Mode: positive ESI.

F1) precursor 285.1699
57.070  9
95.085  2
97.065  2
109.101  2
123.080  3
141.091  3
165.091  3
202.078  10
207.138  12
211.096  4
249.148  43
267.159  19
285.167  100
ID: No confident match or formula. Retention time: 452 s.

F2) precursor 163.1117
43.018  3 C2H3O+ loss of C9H12
45.034  2 C2H5O+ loss of C9H10
69.033  3 C4H5O+ loss of C7H10
69.070  3 C5H9+ loss of C6H6O
79.054  3 C6H7+ loss of C5H8O
80.945  2
81.070  3 C6H9+ loss of C5H6O
91.054  3 C7H7+ loss of C4H8O
93.070  9 C7H9+ loss of C4H6O
95.085  2 C7H11+ loss of C4H4O
105.033  39 C7H5O+ loss of C4H10
105.070  4 C8H9+ loss of C3H6O
107.085  18 C8H11+ loss of C3H4O
116.966  4
117.070  4 C9H9+ loss of C2H6O
119.085  3 C9H11+ loss of C2H4O
121.065  6 C8H9O+ loss of C3H6
121.101  15
135.080  9 C9H11O+ loss of C2H4
135.117  10 C10H15+ loss of CO
139.982  23
145.065  3
145.101  13 C11H13+ loss of H2O
148.088  2
163.112  100 C11H15O+ precursor
ID: The ion is C11H15O+. Estimated probability 1.00. Retention time: 453 s.

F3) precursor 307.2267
67.054  9 C5H7+
71.086  87 C5H11+
81.070  16 C6H9+
91.054  11 C7H7+
93.070  13 C7H9+
95.049  12 C6H7O+
95.086  22 C7H11+
99.080  71 C6H11O+
105.070  11 C8H9+
107.085  9 C8H11+
109.101  13 C8H13+ loss of C11H18O3
119.086  15 C9H11+ loss of C10H20O3
121.101  9
123.080  12
133.101  17 C10H13+ loss of C9H18O3
135.080  10 C9H11O+ loss of C10H20O2
137.096  15
149.096  9 C10H13O+ loss of C9H18O2
151.112  100 C10H15O+ loss of C9H16O2
159.117  20 C12H15+ loss of C7H16O3
161.096  35 C11H13O+ loss of C8H18O2
177.127  59 C12H17O+ loss of C7H14O2
187.112  8
202.078  18
257.190  9 C18H25O+ loss of CH6O2
275.201  24 C18H27O2+ loss of CH4O
289.180  14
307.227  29 C19H31O3+ precursor
ID: The ion is C19H31O3+. Estimated probability 0.99. Retention time: 454 s.
Possible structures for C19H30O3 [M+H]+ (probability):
  0.08 methyl 9-(5-pentylfuran-2-yl)non-8-enoate, CCCCCc1ccc(C=CCCCCCCC(=O)OC)o1
  0.04 CCC=CCC1C(=O)C=CC1CCCCCCCC(=O)OC
  0.88 other

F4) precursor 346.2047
61.011  10 C2H5S+
69.070  6 C5H9+
110.060  21 C6H8NO+
128.071  18 C6H10NO2+
135.117  6 C10H15+
158.063  27 C7H12NOS+ loss of C10H20O3
159.047  8 C7H11O2S+ loss of C10H21NO2
176.074  100 C7H14NO2S+ loss of C10H18O2
194.085  77 C7H16NO3S+ loss of C10H16O
202.078  15
261.148  7
293.175  4
298.201  38 C16H28NO4+ loss of CH4S
328.194  16 C17H30NO3S+ loss of H2O
346.205  47 C17H32NO4S+ precursor
ID: Ion formula probably C17H32NO4S+. Estimated probability 0.87. Retention time: 455 s.

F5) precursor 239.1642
69.070  6 C5H9+ loss of C9H14O3
81.070  9 C6H9+ loss of C8H14O3
83.086  6 C6H11+ loss of C8H12O3
93.070  7 C7H9+ loss of C7H14O3
95.086  16 C7H11+ loss of C7H12O3
97.065  7 C6H9O+ loss of C8H14O2
105.070  6 C8H9+ loss of C6H14O3
107.085  7 C8H11+ loss of C6H12O3
109.065  7 C7H9O+ loss of C7H14O2
109.101  11 C8H13+ loss of C6H10O3
111.044  6 C6H7O2+ loss of C8H16O
113.060  5 C6H9O2+ loss of C8H14O
119.085  10 C9H11+ loss of C5H12O3
121.101  8
123.080  24
133.101  10 C10H13+ loss of C4H10O3
135.117  6 C10H15+ loss of C4H8O3
137.096  10
151.112  6 C10H15O+ loss of C4H8O2
161.132  8 C12H17+ loss of C2H6O3
175.148  16 C13H19+ loss of CH2O2 + H2O
179.107  8 C11H15O2+ loss of C3H8O
185.132  9 C14H17+ loss of 3 H2O
193.159  12 C13H21O+ loss of CH2O2
202.078  9
203.143  9 C14H19O+ loss of 2 H2O
221.154  100 C14H21O2+ loss of H2O
239.164  26 C14H23O3+ precursor
ID: The ion is C14H23O3+. Estimated probability 1.00. Retention time: 456 s.

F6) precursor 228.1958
55.054  13 C4H7+ loss of C9H19NO2
67.054  26 C5H7+ loss of C8H19NO2
69.070  19 C5H9+ loss of C8H17NO2
71.049  5 C4H7O+ loss of C9H19NO
81.070  41 C6H9+ loss of C7H17NO2
83.086  41 C6H11+ loss of C7H15NO2
85.065  7 C5H9O+ loss of C8H17NO
93.070  10 C7H9+ loss of C6H17NO2
95.085  100 C7H11+ loss of C6H15NO2
97.065  8 C6H9O+ loss of C7H17NO
97.101  27 C7H13+ loss of C6H13NO2
107.085  7 C8H11+ loss of C5H15NO2
109.101  60 C8H13+ loss of C5H13NO2
111.080  10 C7H11O+ loss of C6H15NO
119.085  14 C9H11+ loss of C4H15NO2
123.080  6
123.117  9
133.101  18 C10H13+ loss of C3H13NO2
137.096  7
147.117  9 C11H15+ loss of C2H11NO2
149.132  6 C11H17+ loss of C2H9NO2
151.112  9 C10H15O+ loss of C3H11NO
151.148  10 C11H19+ loss of C2H7NO2
175.148  53 C13H19+ loss of 2 H2O + NH3
193.159  28 C13H21O+ loss of H2O + NH3
202.078  11
211.169  13 C13H23O2+ loss of NH3
228.196  14 C13H26NO2+ precursor
ID: The ion is C13H26NO2+. Class: Fatty Acyls. Estimated probability 1.00. Retention time: 456 s.

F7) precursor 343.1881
55.054  34 C4H7+
57.070  100 C4H9+
59.049  12 C3H7O+
83.086  30 C6H11+
89.060  10 C4H9O2+
98.984  51 H4O4P+
101.096  42 C6H13O+
125.000  18 C2H6O4P+
143.010  57 C2H8O5P+
187.037  6 C4H12O6P+ loss of C10H20O
199.073  16 C6H16O5P+ loss of C8H16O2
202.078  44
203.081  5
240.232  7
243.099  60 C8H20O6P+ loss of C6H12O
343.188  15 C14H32O7P+ precursor
ID: C14H32O7P+; most likely C14H31O7P as [M+H]+. No structure assigned. Estimated probability 0.94. Retention time: 458 s.
Possible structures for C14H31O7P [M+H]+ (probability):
  0.30 bis(2-butoxyethyl) 2-hydroxyethyl phosphate, CCCCOCCOP(=O)(OCCO)OCCOCCCC
  0.11 CCCCOCCOCCOP(=O)(O)OCCOCCCC (in silico)
  0.59 other

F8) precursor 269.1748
67.054  33 C5H7+
81.070  64 C6H9+ loss of C9H16O4
83.086  46 C6H11+ loss of C9H14O4
93.070  40 C7H9+ loss of C8H16O4
95.086  81 C7H11+ loss of C8H14O4
97.065  34 C6H9O+ loss of C9H16O3
107.085  52 C8H11+ loss of C7H14O4
109.101  54 C8H13+ loss of C7H12O4
111.044  90 C6H7O2+ loss of C9H18O2
111.080  36 C7H11O+ loss of C8H14O3
113.060  40 C6H9O2+ loss of C9H16O2
115.075  30 C6H11O2+ loss of C9H14O2
121.101  43
123.080  55
125.060  47 C7H9O2+ loss of C8H16O2
125.096  35 C8H13O+ loss of C7H12O3
137.096  32
139.075  51 C8H11O2+ loss of C7H14O2
147.117  30 C11H15+ loss of C4H10O4
149.132  30 C11H17+ loss of C4H8O4
153.091  54 C9H13O2+ loss of C6H12O2
173.132  100 C13H17+ loss of C2H8O4
191.143  91 C13H19O+ loss of C2H6O3
202.078  87
209.154  50 C13H21O2+ loss of C2H4O2
233.154  35 C15H21O2+ loss of 2 H2O
237.149  47 C14H21O3+ loss of CH4O
251.164  45 C15H23O3+ loss of H2O
ID: The ion is C15H25O4+. Estimated probability 1.00. Retention time: 460 s.

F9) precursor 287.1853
67.054  23 C5H7+
81.070  61 C6H9+
83.086  54 C6H11+
93.070  26 C7H9+ loss of C8H18O5
95.085  60 C7H11+ loss of C8H16O5
97.065  26 C6H9O+ loss of C9H18O4
107.085  41 C8H11+ loss of C7H16O5
109.065  25 C7H9O+ loss of C8H18O4
109.101  31 C8H13+ loss of C7H14O5
111.044  27 C6H7O2+ loss of C9H20O3
113.060  28 C6H9O2+ loss of C9H18O3
119.085  22 C9H11+ loss of C6H16O5
121.101  32
123.117  27
131.085  25 C10H11+ loss of C5H16O5
133.101  22 C10H13+ loss of C5H14O5
149.132  27 C11H17+ loss of C4H10O5
173.132  100 C13H17+ loss of C2H10O5
191.143  86 C13H19O+ loss of C2H8O4
202.078  94
209.154  33 C13H21O2+ loss of C2H6O3
223.169  39 C14H23O2+ loss of CH2O2 + H2O
227.107  22
227.143  27
237.149  24 C14H21O3+ loss of CH6O2
241.159  31
269.117  30
269.154  38
ID: C15H27O5+; most likely C15H26O5 as [M+H]+. No structure assigned. Estimated probability 0.94. Retention time: 460 s.

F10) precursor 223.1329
81.070  22 C6H9+ loss of C7H10O3
85.028  32 C4H5O2+ loss of C9H14O
93.070  24 C7H9+ loss of C6H10O3
95.086  24 C7H11+ loss of C6H8O3
107.085  46 C8H11+ loss of C5H8O3
109.065  17 C7H9O+ loss of C6H10O2
109.101  32 C8H13+ loss of C5H6O3
119.085  23 C9H11+ loss of C4H8O3
121.101  38
123.080  29
135.080  25 C9H11O+ loss of C4H8O2
135.117  21 C10H15+ loss of C3H4O3
137.096  16
145.101  30 C11H13+ loss of C2H6O3
147.117  20 C11H15+ loss of C2H4O3
149.096  30 C10H13O+ loss of C3H6O2
149.132  25 C11H17+ loss of C2H2O3
159.117  28 C12H15+ loss of CH2O2 + H2O
163.075  19 C10H11O2+ loss of C3H8O
163.112  50 C11H15O+ loss of C2H4O2
165.091  18 C10H13O2+ loss of C3H6O
165.127  16 C11H17O+ loss of C2H2O2
177.127  33 C12H17O+ loss of CH2O2
191.070  19
191.107  29 C12H15O2+ loss of CH4O
202.078  32
205.122  35 C13H17O2+ loss of H2O
223.133  100 C13H19O3+ precursor
ID: The ion is C13H19O3+. Estimated probability 1.00. Retention time: 461 s.

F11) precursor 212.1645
55.054  5 C4H7+ loss of C8H15NO2
57.070  7 C4H9+ loss of C8H13NO2
67.054  14 C5H7+ loss of C7H15NO2
69.070  32 C5H9+ loss of C7H13NO2
81.070  24 C6H9+ loss of C6H13NO2
83.086  40 C6H11+ loss of C6H11NO2
86.060  7 C4H8NO+ loss of C8H14O
93.070  20 C7H9+ loss of C5H13NO2
95.085  10 C7H11+ loss of C5H11NO2
97.065  13 C6H9O+ loss of C6H13NO
97.101  6 C7H13+ loss of C5H9NO2
100.076  11 C5H10NO+ loss of C7H12O
107.085  16 C8H11+ loss of C4H11NO2
109.101  7 C8H13+ loss of C4H9NO2
110.096  5 C7H12N+ loss of C5H10O2
111.080  14 C7H11O+ loss of C5H11NO
114.091  10 C6H12NO+ loss of C6H10O
121.101  12
125.133  5 C9H17+ loss of C3H5NO2
128.107  5 C7H14NO+ loss of C5H8O
149.132  64 C11H17+ loss of CH5NO2
159.117  8 C12H15+ loss of 2 H2O + NH3
166.159  62 C11H20N+ loss of CH2O2
167.143  23 C11H19O+ loss of CH3NO
184.170  19 C11H22NO+ loss of CO
194.154  13 C12H20NO+ loss of H2O
202.078  25
212.164  100 C12H22NO2+ precursor
ID: The ion is C12H22NO2+. Estimated probability 1.00. Retention time: 463 s.

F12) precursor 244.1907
67.054  4 C5H7+ loss of C8H19NO3
69.070  7 C5H9+ loss of C8H17NO3
81.070  8 C6H9+ loss of C7H17NO3
83.086  12 C6H11+ loss of C7H15NO3
93.070  7 C7H9+ loss of C6H17NO3
95.086  4 C7H11+ loss of C6H15NO3
97.065  4 C6H9O+ loss of C7H17NO2
107.085  5 C8H11+ loss of C5H15NO3
111.080  4 C7H11O+ loss of C6H15NO2
121.101  4
149.132  30 C11H17+ loss of C2H9NO3
159.117  5 C12H15+ loss of CH11NO3
166.159  18 C11H20N+ loss of C2H6O3
167.143  17 C11H19O+ loss of C2H7NO2
184.170  8 C11H22NO+ loss of C2H4O2
194.154  8 C12H20NO+ loss of CH6O2
202.078  5
212.164  100 C12H22NO2+ loss of CH4O
ID: C13H26NO3+; most likely C13H25NO3 as [M+H]+. No structure assigned. Estimated probability 1.00. Retention time: 463 s.

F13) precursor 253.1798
55.054  23 C4H7+ loss of C11H18O3
67.054  24 C5H7+ loss of C10H18O3
69.070  25 C5H9+ loss of C10H16O3
81.070  34 C6H9+ loss of C9H16O3
93.070  33 C7H9+ loss of C8H16O3
95.049  43 C6H7O+ loss of C9H18O2
95.085  34 C7H11+ loss of C8H14O3
97.065  26 C6H9O+ loss of C9H16O2
97.101  20 C7H13+ loss of C8H12O3
107.085  34 C8H11+ loss of C7H14O3
109.065  21 C7H9O+ loss of C8H16O2
109.101  37 C8H13+ loss of C7H12O3
119.085  27 C9H11+ loss of C6H14O3
121.101  26
123.080  33
125.096  37 C8H13O+ loss of C7H12O2
133.101  30 C10H13+ loss of C5H12O3
137.096  23
147.117  21 C11H15+ loss of C4H10O3
149.132  23 C11H17+ loss of C4H8O3
175.112  24 C12H15O+ loss of C3H10O2
193.122  29 C12H17O2+ loss of C3H8O
193.159  20 C13H21O+ loss of C2H4O2
202.078  21
207.138  26 C13H19O2+ loss of C2H6O
235.133  21
235.169  84 C15H23O2+ loss of H2O
253.180  100 C15H25O3+ precursor
ID: C15H25O3+; most likely C15H24O3 as [M+H]+. No structure assigned. Estimated probability 0.84. Retention time: 465 s.

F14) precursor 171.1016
55.018  5 C3H3O+ loss of C6H12O2
55.054  32 C4H7+ loss of C5H8O3
69.070  24 C5H9+ loss of C4H6O3
83.085  100 C6H11+ loss of C3H4O3
93.070  7 C7H9+ loss of C2H6O3
111.080  26 C7H11O+ loss of C2H4O2
139.075  5 C8H11O2+ loss of CH4O
ID: The ion is C9H15O3+. Estimated probability 1.00. Retention time: 466 s.

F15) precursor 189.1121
55.054  13 C4H7+ loss of C5H10O4
69.070  11 C5H9+ loss of C4H8O4
83.086  100 C6H11+ loss of C3H6O4
95.085  5 C7H11+ loss of C2H6O4
105.070  6 C8H9+ loss of CH8O4
107.085  4 C8H11+ loss of CH6O4
111.080  56 C7H11O+ loss of C2H6O3
119.085  17
133.101  8
139.075  30 C8H11O2+ loss of CH6O2
143.085  7
143.107  10 C8H15O2+ loss of CH2O2
145.101  8
147.080  6
147.117  10
157.086  17 C8H13O3+ loss of CH4O
161.096  13
171.117  6
174.104  5
189.112  40 C9H17O4+ precursor
ID: The ion is C9H17O4+. Estimated probability 1.00. Retention time: 466 s.

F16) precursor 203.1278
55.054  12 C4H7+ loss of C6H12O4
69.070  14 C5H9+ loss of C5H10O4
83.086  100 C6H11+ loss of C4H8O4
93.070  5 C7H9+ loss of C3H10O4
111.080  61 C7H11O+ loss of C3H8O3
139.075  30 C8H11O2+ loss of C2H8O2
143.107  14 C8H15O2+ loss of C2H4O2
157.086  24 C8H13O3+ loss of C2H6O
171.102  5 C9H15O3+ loss of CH4O
189.112  71 C9H17O4+ loss of CH2
ID: C10H19O4+; most likely C10H18O4 as [M+H]+. No structure assigned. Class: Fatty Acyls. Estimated probability 0.98. Retention time: 466 s.
Possible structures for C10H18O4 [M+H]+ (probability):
  0.18 8-ethoxy-8-oxooctanoic acid, CCOC(=O)CCCCCCC(=O)O
  0.13 Dimethyl suberate, COC(=O)CCCCCCC(=O)OC
  0.09 Sebacic acid, O=C(O)CCCCCCCCC(=O)O
  0.08 COC(=O)CCCCCCCC(=O)O
  0.52 other

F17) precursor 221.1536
81.070  10 C6H9+ loss of C8H12O2
93.070  11 C7H9+ loss of C7H12O2
95.086  13 C7H11+ loss of C7H10O2
105.070  13 C8H9+ loss of C6H12O2
107.085  10 C8H11+ loss of C6H10O2
109.101  8 C8H13+ loss of C6H8O2
119.085  34 C9H11+ loss of C5H10O2
121.101  12
123.080  26
133.101  25 C10H13+ loss of C4H8O2
137.096  12
147.080  11 C10H11O+ loss of C4H10O
147.117  15 C11H15+ loss of C3H6O2
161.096  18 C11H13O+ loss of C3H8O
161.132  15 C12H17+ loss of C2H4O2
163.112  14 C11H15O+ loss of C3H6O
165.055  16
165.091  15 C10H13O2+ loss of C4H8
175.112  12 C12H15O+ loss of C2H6O
175.148  40 C13H19+ loss of CH2O2
177.127  12 C12H17O+ loss of C2H4O
179.107  13 C11H15O2+ loss of C3H6
185.132  11 C14H17+ loss of 2 H2O
193.159  14 C13H21O+ loss of CO
202.078  16
203.107  11
203.143  18 C14H19O+ loss of H2O
221.154  100 C14H21O2+ precursor
ID: The ion is C14H21O2+. Estimated probability 0.99. Retention time: 467 s.

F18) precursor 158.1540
46.029  5 CH4NO+ loss of C8H16
57.070  7 C4H9+ loss of C5H11NO
102.091  22 C5H12NO+ loss of C4H8
106.992  2
125.002  4
131.086  1
148.018  1
158.154  100 C9H20NO+ precursor
ID: C9H20NO+; most likely C9H19NO as [M+H]+. No structure assigned. Estimated probability 0.93. Retention time: 471 s.

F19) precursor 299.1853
69.070  39 C5H9+
81.070  28 C6H9+
83.049  27 C5H7O+
95.085  31 C7H11+
97.065  36 C6H9O+
101.060  81 C5H9O2+ loss of C11H18O3
107.085  39 C8H11+ loss of C8H16O5
109.065  29 C7H9O+ loss of C9H18O4
109.101  29 C8H13+ loss of C8H14O5
111.044  100 C6H7O2+ loss of C10H20O3
113.060  24 C6H9O2+ loss of C10H18O3
129.055  35 C6H9O3+ loss of C10H18O2
135.117  45 C10H15+ loss of C6H12O5
137.096  32
139.075  27 C8H11O2+ loss of C8H16O3
149.132  30 C11H17+ loss of C5H10O5
153.127  35 C10H17O+ loss of C6H10O4
161.133  32 C12H17+ loss of C4H10O5
202.078  62
203.143  33 C14H19O+ loss of C2H8O4
221.154  41 C14H21O2+ loss of C2H6O3
229.122  23 C15H17O2+ loss of CH10O3
231.138  49 C15H19O2+ loss of CH8O3
249.149  99 C15H21O3+ loss of CH6O2
256.182  47
257.190  37
267.159  36 C15H23O4+ loss of CH4O
299.185  74 C16H27O5+ precursor
ID: The ion is C16H27O5+. Estimated probability 0.93. Retention time: 472 s.

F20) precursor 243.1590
119.085  5 C9H11+ loss of C4H12O4
123.117  4
147.117  53 C11H15+ loss of C2H8O4
165.127  34 C11H17O+ loss of C2H6O3
175.112  17 C12H15O+ loss of CH8O3
193.122  100 C12H17O2+ loss of CH6O2
197.154  5 C12H21O2+ loss of CH2O2
202.078  6
211.133  14 C12H19O3+ loss of CH4O
225.149  18 C13H21O3+ loss of H2O
229.143  18 C12H21O4+ loss of CH2
ID: The ion is C13H23O4+. Estimated probability 1.00. Retention time: 473 s.

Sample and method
Source given for the study: environmental samples
Study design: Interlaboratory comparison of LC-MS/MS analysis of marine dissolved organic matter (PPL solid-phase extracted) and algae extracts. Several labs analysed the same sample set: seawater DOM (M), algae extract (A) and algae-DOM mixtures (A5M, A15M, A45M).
Method: laboratory 19
Extract: PPL solid-phase extraction
Material: algae extract 45% in marine DOM
Study: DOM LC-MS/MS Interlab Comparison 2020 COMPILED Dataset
